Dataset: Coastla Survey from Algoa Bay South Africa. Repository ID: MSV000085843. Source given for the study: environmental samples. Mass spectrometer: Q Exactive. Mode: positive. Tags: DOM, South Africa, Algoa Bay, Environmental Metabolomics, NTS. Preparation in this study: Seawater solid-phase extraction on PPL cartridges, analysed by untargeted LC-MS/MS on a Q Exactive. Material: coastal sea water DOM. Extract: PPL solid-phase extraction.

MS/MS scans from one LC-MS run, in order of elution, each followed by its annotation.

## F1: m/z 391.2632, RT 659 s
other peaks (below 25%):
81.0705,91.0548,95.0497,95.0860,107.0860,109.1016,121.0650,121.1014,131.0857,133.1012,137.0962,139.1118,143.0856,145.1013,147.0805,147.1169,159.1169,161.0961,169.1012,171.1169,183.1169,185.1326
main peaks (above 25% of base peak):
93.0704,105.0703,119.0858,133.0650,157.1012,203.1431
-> Best ion formula, uncertain: C27H35O2+. Estimated probability 0.61.
Peak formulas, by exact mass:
- 203.1431 C14H19O+
- 185.1326 C14H17+
- 183.1169 C14H15+
- 171.1169 C13H15+
- 169.1012 C13H13+
- 161.0961 C11H13O+
- 159.1169 C12H15+
- 157.1012 C12H13+
- 147.1169 C11H15+
- 147.0805 C10H11O+
- 145.1013 C11H13+
- 143.0856 C11H11+
- 139.1118 C9H15O+
- 137.0962 C9H13O+
- 133.1012 C10H13+
- 133.0650 C9H9O+
- 131.0857 C10H11+
- 121.1014 C9H13+
- 121.0650 C8H9O+
- 119.0858 C9H11+
- 109.1016 C8H13+
- 107.0860 C8H11+
- 105.0703 C8H9+
- 95.0860 C7H11+
- 95.0497 C6H7O+
- 93.0704 C7H9+
- 91.0548 C7H7+
- 81.0705 C6H9+
Structure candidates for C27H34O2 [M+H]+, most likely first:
- CC(C=CC=O)=CC=CC=C(C)C=CC=C(C)C=CC1=C(C)C(=O)CCC1(C)C (in silico) 21%
- not listed 79%

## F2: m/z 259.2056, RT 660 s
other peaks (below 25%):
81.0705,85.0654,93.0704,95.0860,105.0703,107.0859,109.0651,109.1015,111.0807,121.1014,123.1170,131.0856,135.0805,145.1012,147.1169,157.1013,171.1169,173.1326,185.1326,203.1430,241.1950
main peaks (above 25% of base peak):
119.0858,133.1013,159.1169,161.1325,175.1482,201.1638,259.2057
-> The ion is C18H27O+. Estimated probability 1.00.
Peak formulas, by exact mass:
- 259.2057 C18H27O+ precursor
- 241.1950 C18H25+ loss of H2O
- 203.1430 C14H19O+ loss of C4H8
- 201.1638 C15H21+ loss of C3H6O
- 185.1326 C14H17+ loss of C4H10O
- 175.1482 C13H19+ loss of C5H8O
- 173.1326 C13H17+ loss of C5H10O
- 171.1169 C13H15+ loss of C5H12O
- 161.1325 C12H17+ loss of C6H10O
- 159.1169 C12H15+
- 157.1013 C12H13+
- 147.1169 C11H15+
- 145.1012 C11H13+
- 135.0805 C9H11O+
- 133.1013 C10H13+
- 131.0856 C10H11+
- 123.1170 C9H15+
- 121.1014 C9H13+
- 119.0858 C9H11+
- 111.0807 C7H11O+
- 109.1015 C8H13+
- 109.0651 C7H9O+
- 107.0859 C8H11+
- 105.0703 C8H9+
- 95.0860 C7H11+
- 93.0704 C7H9+
- 85.0654 C5H9O+
- 81.0705 C6H9+

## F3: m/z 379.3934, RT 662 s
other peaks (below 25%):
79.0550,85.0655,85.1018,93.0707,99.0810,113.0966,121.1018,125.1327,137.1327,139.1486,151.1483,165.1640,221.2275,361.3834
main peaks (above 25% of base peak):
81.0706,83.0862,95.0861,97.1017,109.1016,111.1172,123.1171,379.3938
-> The ion is C26H51O+. Estimated probability 0.98.
Peak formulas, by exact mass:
- 379.3938 C26H51O+ precursor
- 361.3834 C26H49+ loss of H2O
- 151.1483 C11H19+
- 137.1327 C10H17+
- 125.1327 C9H17+
- 123.1171 C9H15+
- 111.1172 C8H15+
- 109.1016 C8H13+
- 97.1017 C7H13+
- 95.0861 C7H11+
- 85.1018 C6H13+
- 85.0655 C5H9O+
- 83.0862 C6H11+
- 81.0706 C6H9+
- 79.0550 C6H7+

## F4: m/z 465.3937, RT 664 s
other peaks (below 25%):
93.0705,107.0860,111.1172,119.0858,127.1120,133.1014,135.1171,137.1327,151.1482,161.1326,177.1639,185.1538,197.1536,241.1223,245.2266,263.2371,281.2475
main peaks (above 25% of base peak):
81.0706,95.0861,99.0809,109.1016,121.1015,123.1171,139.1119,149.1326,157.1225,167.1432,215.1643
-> Best ion formula, uncertain: C29H53O4+. Estimated probability 0.61.
Peak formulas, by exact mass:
- 281.2475 C18H33O2+
- 263.2371 C18H31O+
- 245.2266 C18H29+
- 215.1643 C12H23O3+
- 197.1536 C12H21O2+
- 185.1538 C11H21O2+
- 177.1639 C13H21+
- 167.1432 C11H19O+
- 161.1326 C12H17+
- 157.1225 C9H17O2+
- 151.1482 C11H19+
- 149.1326 C11H17+
- 139.1119 C9H15O+
- 137.1327 C10H17+
- 135.1171 C10H15+
- 133.1014 C10H13+
- 127.1120 C8H15O+
- 123.1171 C9H15+
- 121.1015 C9H13+
- 119.0858 C9H11+
- 111.1172 C8H15+
- 109.1016 C8H13+
- 107.0860 C8H11+
- 99.0809 C6H11O+
- 95.0861 C7H11+
- 93.0705 C7H9+
- 81.0706 C6H9+

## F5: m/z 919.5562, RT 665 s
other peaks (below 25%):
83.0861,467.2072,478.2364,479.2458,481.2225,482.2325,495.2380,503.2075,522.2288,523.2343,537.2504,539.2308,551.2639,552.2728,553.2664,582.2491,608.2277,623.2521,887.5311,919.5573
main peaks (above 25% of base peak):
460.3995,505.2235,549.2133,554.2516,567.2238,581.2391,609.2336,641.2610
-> C55H75N4O8+; most likely C55H74N4O8 as [M+H]+. No structure assigned. Estimated probability 0.92.
Peak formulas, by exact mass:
- 919.5573 C55H75N4O8+ precursor
- 887.5311 C54H71N4O7+ loss of CH4O
- 641.2610 C35H37N4O8+
- 623.2521 C35H35N4O7+
- 582.2491 C35H36NO7+
- 581.2391 C33H33N4O6+
- 567.2238 C32H31N4O6+
- 554.2516 C29H36N3O8+
- 553.2664 C29H37N4O7+
- 552.2728 C30H38N3O7+
- 549.2133 C32H29N4O5+
- 539.2308 C31H31N4O5+
- 522.2288 C33H32NO5+
- 481.2225 C28H33O7+
- 479.2458 C30H31N4O2+
- 467.2072 C27H31O7+
- 83.0861 C6H11+

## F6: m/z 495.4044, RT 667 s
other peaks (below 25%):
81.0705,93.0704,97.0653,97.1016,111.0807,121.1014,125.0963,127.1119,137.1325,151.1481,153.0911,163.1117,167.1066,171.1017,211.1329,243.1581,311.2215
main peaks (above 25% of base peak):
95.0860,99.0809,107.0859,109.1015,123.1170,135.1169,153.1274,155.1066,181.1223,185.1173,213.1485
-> The ion is C30H55O5+. Estimated probability 0.96.
Peak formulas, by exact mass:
- 311.2215 C18H31O4+
- 213.1485 C12H21O3+
- 211.1329 C12H19O3+
- 185.1173 C10H17O3+
- 181.1223 C11H17O2+
- 171.1017 C9H15O3+
- 167.1066 C10H15O2+
- 163.1117 C11H15O+
- 155.1066 C9H15O2+
- 153.1274 C10H17O+
- 153.0911 C9H13O2+
- 151.1481 C11H19+
- 137.1325 C10H17+
- 135.1169 C10H15+
- 127.1119 C8H15O+
- 125.0963 C8H13O+
- 123.1170 C9H15+
- 121.1014 C9H13+
- 111.0807 C7H11O+
- 109.1015 C8H13+
- 107.0859 C8H11+
- 99.0809 C6H11O+
- 97.1016 C7H13+
- 97.0653 C6H9O+
- 95.0860 C7H11+
- 93.0704 C7H9+
- 81.0705 C6H9+

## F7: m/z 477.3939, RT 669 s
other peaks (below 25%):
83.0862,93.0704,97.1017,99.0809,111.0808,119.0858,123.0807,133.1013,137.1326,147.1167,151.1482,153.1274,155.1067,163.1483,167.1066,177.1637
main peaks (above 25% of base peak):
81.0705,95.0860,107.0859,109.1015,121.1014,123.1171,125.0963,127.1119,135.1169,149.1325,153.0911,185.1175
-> Level 3: related to the [M+H]+ ion of Uvaol, CC1CCC2(CO)CCC3(C)C(=CCC4C5(C)CCC(O)C(C)(C)C5CCC43C)C2C1C, with +H2O2 (+34.0055 Da). So [M+H]+ of C30H52O4. Treat the relationship as a lead only.
Peak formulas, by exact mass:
- 177.1637 C13H21+
- 167.1066 C10H15O2+
- 163.1483 C12H19+
- 155.1067 C9H15O2+
- 153.0911 C9H13O2+
- 149.1325 C11H17+
- 147.1167 C11H15+
- 137.1326 C10H17+
- 135.1169 C10H15+
- 133.1013 C10H13+
- 127.1119 C8H15O+
- 125.0963 C8H13O+
- 123.1171 C9H15+
- 123.0807 C8H11O+
- 121.1014 C9H13+
- 119.0858 C9H11+
- 111.0808 C7H11O+
- 109.1015 C8H13+
- 107.0859 C8H11+
- 99.0809 C6H11O+
- 97.1017 C7H13+
- 95.0860 C7H11+
- 93.0704 C7H9+
- 83.0862 C6H11+
- 81.0705 C6H9+

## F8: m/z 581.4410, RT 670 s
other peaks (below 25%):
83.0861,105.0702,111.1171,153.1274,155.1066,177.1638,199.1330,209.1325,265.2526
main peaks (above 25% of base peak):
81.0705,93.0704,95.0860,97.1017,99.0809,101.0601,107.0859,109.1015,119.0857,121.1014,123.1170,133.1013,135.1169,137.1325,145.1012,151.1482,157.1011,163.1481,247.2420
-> Best formula C34H60O7 as [M+H]+; not identified further.
Peak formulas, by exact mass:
- 265.2526 C18H33O+
- 247.2420 C18H31+
- 209.1325 C16H17+
- 199.1330 C11H19O3+
- 177.1638 C13H21+
- 163.1481 C12H19+
- 157.1011 C12H13+
- 155.1066 C9H15O2+
- 153.1274 C10H17O+
- 151.1482 C11H19+
- 145.1012 C11H13+
- 137.1325 C10H17+
- 135.1169 C10H15+
- 133.1013 C10H13+
- 123.1170 C9H15+
- 121.1014 C9H13+
- 119.0857 C9H11+
- 111.1171 C8H15+
- 109.1015 C8H13+
- 107.0859 C8H11+
- 105.0702 C8H9+
- 101.0601 C5H9O2+
- 99.0809 C6H11O+
- 97.1017 C7H13+
- 95.0860 C7H11+
- 93.0704 C7H9+
- 83.0861 C6H11+
- 81.0705 C6H9+

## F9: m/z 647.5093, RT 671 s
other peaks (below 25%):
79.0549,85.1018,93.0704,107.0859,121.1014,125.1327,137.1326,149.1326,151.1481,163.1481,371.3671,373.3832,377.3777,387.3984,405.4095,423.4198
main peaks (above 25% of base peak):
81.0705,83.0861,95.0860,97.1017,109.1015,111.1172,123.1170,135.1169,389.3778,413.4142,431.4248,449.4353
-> C36H71O9+; most likely C36H70O9 as [M+H]+. No structure assigned. Estimated probability 0.94.
Peak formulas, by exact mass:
- 449.4353 C30H57O2+
- 423.4198 C28H55O2+
- 405.4095 C28H53O+
- 377.3777 C26H49O+
- 163.1481 C12H19+
- 151.1481 C11H19+
- 149.1326 C11H17+
- 137.1326 C10H17+
- 135.1169 C10H15+
- 125.1327 C9H17+
- 123.1170 C9H15+
- 121.1014 C9H13+
- 111.1172 C8H15+
- 109.1015 C8H13+
- 107.0859 C8H11+
- 97.1017 C7H13+
- 95.0860 C7H11+
- 93.0704 C7H9+
- 85.1018 C6H13+
- 83.0861 C6H11+
- 81.0705 C6H9+
- 79.0549 C6H7+
Structure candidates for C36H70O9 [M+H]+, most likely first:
- CC(O)CC(O)CCCCCCCCCCCCCCCCCCCCCCCC(=O)CCOC1OC(CO)C(O)C(O)C1O 11%
- not listed 89%

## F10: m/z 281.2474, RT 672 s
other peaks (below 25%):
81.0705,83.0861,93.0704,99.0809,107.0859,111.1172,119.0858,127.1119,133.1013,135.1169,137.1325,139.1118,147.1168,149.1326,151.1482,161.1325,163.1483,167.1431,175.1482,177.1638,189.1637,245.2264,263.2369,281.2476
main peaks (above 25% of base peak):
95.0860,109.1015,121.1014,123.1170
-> The ion is C18H33O2+. Estimated probability 1.00.
Peak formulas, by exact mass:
- 281.2476 C18H33O2+ precursor
- 263.2369 C18H31O+ loss of H2O
- 245.2264 C18H29+ loss of 2 H2O
- 177.1638 C13H21+
- 167.1431 C11H19O+
- 151.1482 C11H19+
- 149.1326 C11H17+
- 137.1325 C10H17+
- 135.1169 C10H15+
- 133.1013 C10H13+
- 127.1119 C8H15O+
- 123.1170 C9H15+
- 121.1014 C9H13+
- 109.1015 C8H13+
- 107.0859 C8H11+
- 99.0809 C6H11O+
- 95.0860 C7H11+
- 81.0705 C6H9+

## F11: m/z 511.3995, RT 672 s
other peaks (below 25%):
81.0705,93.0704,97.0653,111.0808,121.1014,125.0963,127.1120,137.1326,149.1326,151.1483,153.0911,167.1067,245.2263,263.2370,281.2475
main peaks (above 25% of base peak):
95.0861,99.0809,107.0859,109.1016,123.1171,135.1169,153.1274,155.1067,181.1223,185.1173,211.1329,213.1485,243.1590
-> C30H55O6+; most likely C30H54O6 as [M+H]+. No structure assigned. Estimated probability 0.72.
Peak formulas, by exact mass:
- 281.2475 C18H33O2+
- 263.2370 C18H31O+
- 245.2263 C18H29+
- 243.1590 C13H23O4+
- 213.1485 C12H21O3+
- 211.1329 C12H19O3+
- 185.1173 C10H17O3+
- 181.1223 C11H17O2+
- 167.1067 C10H15O2+
- 155.1067 C9H15O2+
- 153.1274 C10H17O+
- 153.0911 C9H13O2+
- 151.1483 C11H19+
- 149.1326 C11H17+
- 137.1326 C10H17+
- 135.1169 C10H15+
- 127.1120 C8H15O+
- 125.0963 C8H13O+
- 123.1171 C9H15+
- 121.1014 C9H13+
- 111.0808 C7H11O+
- 109.1016 C8H13+
- 107.0859 C8H11+
- 99.0809 C6H11O+
- 97.0653 C6H9O+
- 95.0861 C7H11+
- 93.0704 C7H9+
- 81.0705 C6H9+

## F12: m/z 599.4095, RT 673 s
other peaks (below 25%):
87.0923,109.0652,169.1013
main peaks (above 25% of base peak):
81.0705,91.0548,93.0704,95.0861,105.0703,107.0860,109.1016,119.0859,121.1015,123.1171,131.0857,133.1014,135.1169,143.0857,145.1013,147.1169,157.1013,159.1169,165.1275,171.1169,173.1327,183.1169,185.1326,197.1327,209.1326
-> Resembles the [M+H]+ spectrum of Nostoxanthin (CC(C=CC=C(C)C=CC1=C(C)CC(O)C(O)C1(C)C)=CC=CC=C(C)C=CC=C(C)C=CC1=C(C)CC(O)C(O)C1(C)C, m/z 601.4251); the precursor differs by -H2. So [M+H]+ of C40H54O4. Treat the relationship as a lead only.
Peak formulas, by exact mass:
- 209.1326 C16H17+
- 197.1327 C15H17+
- 185.1326 C14H17+
- 183.1169 C14H15+
- 173.1327 C13H17+
- 171.1169 C13H15+
- 169.1013 C13H13+
- 159.1169 C12H15+
- 157.1013 C12H13+
- 147.1169 C11H15+
- 145.1013 C11H13+
- 143.0857 C11H11+
- 135.1169 C10H15+
- 133.1014 C10H13+
- 131.0857 C10H11+
- 123.1171 C9H15+
- 121.1015 C9H13+
- 119.0859 C9H11+
- 109.1016 C8H13+
- 107.0860 C8H11+
- 105.0703 C8H9+
- 95.0861 C7H11+
- 93.0704 C7H9+
- 91.0548 C7H7+

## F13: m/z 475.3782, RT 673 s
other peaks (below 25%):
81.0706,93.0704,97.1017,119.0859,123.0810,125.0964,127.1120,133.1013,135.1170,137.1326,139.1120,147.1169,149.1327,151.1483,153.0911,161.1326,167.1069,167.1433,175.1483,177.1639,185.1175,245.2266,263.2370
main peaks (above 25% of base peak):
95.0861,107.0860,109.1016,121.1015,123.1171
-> The ion is C30H51O4+. Estimated probability 1.00.
Peak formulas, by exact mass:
- 263.2370 C18H31O+
- 245.2266 C18H29+
- 185.1175 C10H17O3+
- 177.1639 C13H21+
- 175.1483 C13H19+
- 167.1433 C11H19O+
- 167.1069 C10H15O2+
- 161.1326 C12H17+
- 153.0911 C9H13O2+
- 151.1483 C11H19+
- 149.1327 C11H17+
- 147.1169 C11H15+
- 139.1120 C9H15O+
- 137.1326 C10H17+
- 135.1170 C10H15+
- 133.1013 C10H13+
- 127.1120 C8H15O+
- 125.0964 C8H13O+
- 123.1171 C9H15+
- 123.0810 C8H11O+
- 121.1015 C9H13+
- 119.0859 C9H11+
- 109.1016 C8H13+
- 107.0860 C8H11+
- 97.1017 C7H13+
- 95.0861 C7H11+
- 93.0704 C7H9+
- 81.0706 C6H9+

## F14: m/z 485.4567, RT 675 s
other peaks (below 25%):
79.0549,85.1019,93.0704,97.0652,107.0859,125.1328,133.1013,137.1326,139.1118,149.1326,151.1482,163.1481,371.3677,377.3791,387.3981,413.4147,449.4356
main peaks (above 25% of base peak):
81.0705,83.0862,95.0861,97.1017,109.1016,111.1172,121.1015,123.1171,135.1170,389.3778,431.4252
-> C30H61O4+; most likely C30H60O4 as [M+H]+. No structure assigned. Estimated probability 0.92.
Peak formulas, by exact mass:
- 449.4356 C30H57O2+ loss of 2 H2O
- 431.4252 C30H55O+ loss of 3 H2O
- 413.4147 C30H53+ loss of H8O4
- 389.3778 C27H49O+ loss of C3H12O3
- 371.3677 C27H47+
- 163.1481 C12H19+
- 151.1482 C11H19+
- 149.1326 C11H17+
- 139.1118 C9H15O+
- 137.1326 C10H17+
- 135.1170 C10H15+
- 133.1013 C10H13+
- 125.1328 C9H17+
- 123.1171 C9H15+
- 121.1015 C9H13+
- 111.1172 C8H15+
- 109.1016 C8H13+
- 107.0859 C8H11+
- 97.1017 C7H13+
- 97.0652 C6H9O+
- 95.0861 C7H11+
- 93.0704 C7H9+
- 85.1019 C6H13+
- 83.0862 C6H11+
- 81.0705 C6H9+
- 79.0549 C6H7+
Structure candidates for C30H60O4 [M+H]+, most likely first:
- 2-[1,2,2-tris(2-hydroxyethyl)cyclodocosyl]ethanol, OCCC1(CCO)CCCCCCCCCCCCCCCCCCCCC1(CCO)CCO 20%
- CC(O)CC(O)CCCCCCCCCCCCCCCCCCCCCCCCCC(=O)O (in silico) 4%
- not listed 76%

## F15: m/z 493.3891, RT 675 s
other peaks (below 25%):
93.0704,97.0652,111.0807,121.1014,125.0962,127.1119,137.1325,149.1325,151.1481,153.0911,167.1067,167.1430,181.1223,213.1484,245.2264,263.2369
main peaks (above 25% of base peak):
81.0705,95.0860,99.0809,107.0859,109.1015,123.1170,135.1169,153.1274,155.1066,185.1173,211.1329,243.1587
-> The ion is C30H53O5+. Estimated probability 0.97.
Peak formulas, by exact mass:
- 263.2369 C18H31O+
- 245.2264 C18H29+
- 243.1587 C13H23O4+
- 213.1484 C12H21O3+
- 211.1329 C12H19O3+
- 185.1173 C10H17O3+
- 181.1223 C11H17O2+
- 167.1430 C11H19O+
- 167.1067 C10H15O2+
- 155.1066 C9H15O2+
- 153.1274 C10H17O+
- 153.0911 C9H13O2+
- 151.1481 C11H19+
- 149.1325 C11H17+
- 137.1325 C10H17+
- 135.1169 C10H15+
- 127.1119 C8H15O+
- 125.0962 C8H13O+
- 123.1170 C9H15+
- 121.1014 C9H13+
- 111.0807 C7H11O+
- 109.1015 C8H13+
- 107.0859 C8H11+
- 99.0809 C6H11O+
- 97.0652 C6H9O+
- 95.0860 C7H11+
- 93.0704 C7H9+
- 81.0705 C6H9+

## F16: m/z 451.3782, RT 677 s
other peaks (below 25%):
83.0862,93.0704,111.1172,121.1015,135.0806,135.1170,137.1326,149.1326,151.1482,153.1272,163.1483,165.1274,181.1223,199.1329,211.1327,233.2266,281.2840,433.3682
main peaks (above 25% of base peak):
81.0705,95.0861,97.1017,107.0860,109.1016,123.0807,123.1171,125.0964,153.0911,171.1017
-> Best ion formula, uncertain: C28H51O4+. Estimated probability 0.81.
Peak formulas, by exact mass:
- 433.3682 C28H49O3+ loss of H2O
- 281.2840 C19H37O+
- 233.2266 C17H29+
- 211.1327 C12H19O3+
- 199.1329 C11H19O3+
- 181.1223 C11H17O2+
- 171.1017 C9H15O3+
- 165.1274 C11H17O+
- 163.1483 C12H19+
- 153.1272 C10H17O+
- 153.0911 C9H13O2+
- 151.1482 C11H19+
- 149.1326 C11H17+
- 137.1326 C10H17+
- 135.1170 C10H15+
- 135.0806 C9H11O+
- 125.0964 C8H13O+
- 123.1171 C9H15+
- 123.0807 C8H11O+
- 121.1015 C9H13+
- 111.1172 C8H15+
- 109.1016 C8H13+
- 107.0860 C8H11+
- 97.1017 C7H13+
- 95.0861 C7H11+
- 93.0704 C7H9+
- 83.0862 C6H11+
- 81.0705 C6H9+

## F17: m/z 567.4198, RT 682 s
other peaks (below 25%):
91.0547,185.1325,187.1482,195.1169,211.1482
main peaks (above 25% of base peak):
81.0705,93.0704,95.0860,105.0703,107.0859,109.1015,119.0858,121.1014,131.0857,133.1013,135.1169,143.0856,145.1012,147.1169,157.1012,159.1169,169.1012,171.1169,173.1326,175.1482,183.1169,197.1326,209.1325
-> The ion is C40H55O2+. Estimated probability 1.00.
Peak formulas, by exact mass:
- 211.1482 C16H19+
- 209.1325 C16H17+
- 197.1326 C15H17+
- 195.1169 C15H15+
- 187.1482 C14H19+
- 185.1325 C14H17+
- 183.1169 C14H15+
- 175.1482 C13H19+
- 173.1326 C13H17+
- 171.1169 C13H15+
- 169.1012 C13H13+
- 159.1169 C12H15+
- 157.1012 C12H13+
- 147.1169 C11H15+
- 145.1012 C11H13+
- 143.0856 C11H11+
- 135.1169 C10H15+
- 133.1013 C10H13+
- 131.0857 C10H11+
- 121.1014 C9H13+
- 119.0858 C9H11+
- 109.1015 C8H13+
- 107.0859 C8H11+
- 105.0703 C8H9+
- 95.0860 C7H11+
- 93.0704 C7H9+
- 91.0547 C7H7+
- 81.0705 C6H9+

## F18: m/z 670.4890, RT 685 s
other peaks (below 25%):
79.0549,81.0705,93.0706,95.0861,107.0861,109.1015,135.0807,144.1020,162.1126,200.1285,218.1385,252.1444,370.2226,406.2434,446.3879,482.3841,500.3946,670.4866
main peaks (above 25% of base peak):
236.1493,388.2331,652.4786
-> Best ion formula, uncertain: C37H68NO9+. Estimated probability 0.66.
Peak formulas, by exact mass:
- 670.4866 C37H68NO9+ precursor
- 652.4786 C37H66NO8+ loss of H2O
- 500.3946 C28H54NO6+
- 482.3841 C28H52NO5+
- 388.2331 C19H34NO7+
- 370.2226 C19H32NO6+
- 236.1493 C10H22NO5+
- 162.1126 C7H16NO3+
- 144.1020 C7H14NO2+

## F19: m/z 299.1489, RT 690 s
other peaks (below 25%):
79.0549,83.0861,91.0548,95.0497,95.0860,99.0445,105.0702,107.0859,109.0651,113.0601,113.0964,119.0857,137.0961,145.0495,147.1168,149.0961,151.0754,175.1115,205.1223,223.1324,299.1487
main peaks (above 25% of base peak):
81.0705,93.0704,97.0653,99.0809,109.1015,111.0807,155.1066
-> Best ion formula, uncertain: C15H23O6+. Estimated probability 0.83.
Peak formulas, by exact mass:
- 299.1487 C15H23O6+ precursor
- 155.1066 C9H15O2+
- 147.1168 C11H15+
- 145.0495 C6H9O4+
- 137.0961 C9H13O+
- 119.0857 C9H11+
- 111.0807 C7H11O+
- 109.1015 C8H13+
- 109.0651 C7H9O+
- 107.0859 C8H11+
- 99.0809 C6H11O+
- 97.0653 C6H9O+
- 95.0860 C7H11+
- 95.0497 C6H7O+
- 93.0704 C7H9+
- 81.0705 C6H9+
- 79.0549 C6H7+

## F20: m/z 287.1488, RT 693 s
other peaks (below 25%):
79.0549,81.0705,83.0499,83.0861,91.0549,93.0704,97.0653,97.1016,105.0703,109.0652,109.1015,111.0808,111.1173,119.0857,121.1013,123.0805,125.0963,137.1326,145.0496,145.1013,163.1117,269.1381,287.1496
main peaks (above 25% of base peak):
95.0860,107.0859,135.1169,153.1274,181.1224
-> The ion is C14H23O6+. Estimated probability 0.98.
Peak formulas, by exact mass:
- 287.1496 C14H23O6+ precursor
- 181.1224 C11H17O2+
- 163.1117 C11H15O+
- 153.1274 C10H17O+
- 137.1326 C10H17+
- 135.1169 C10H15+
- 125.0963 C8H13O+
- 109.1015 C8H13+
- 109.0652 C7H9O+
- 107.0859 C8H11+
- 95.0860 C7H11+
- 93.0704 C7H9+
- 81.0705 C6H9+
- 79.0549 C6H7+
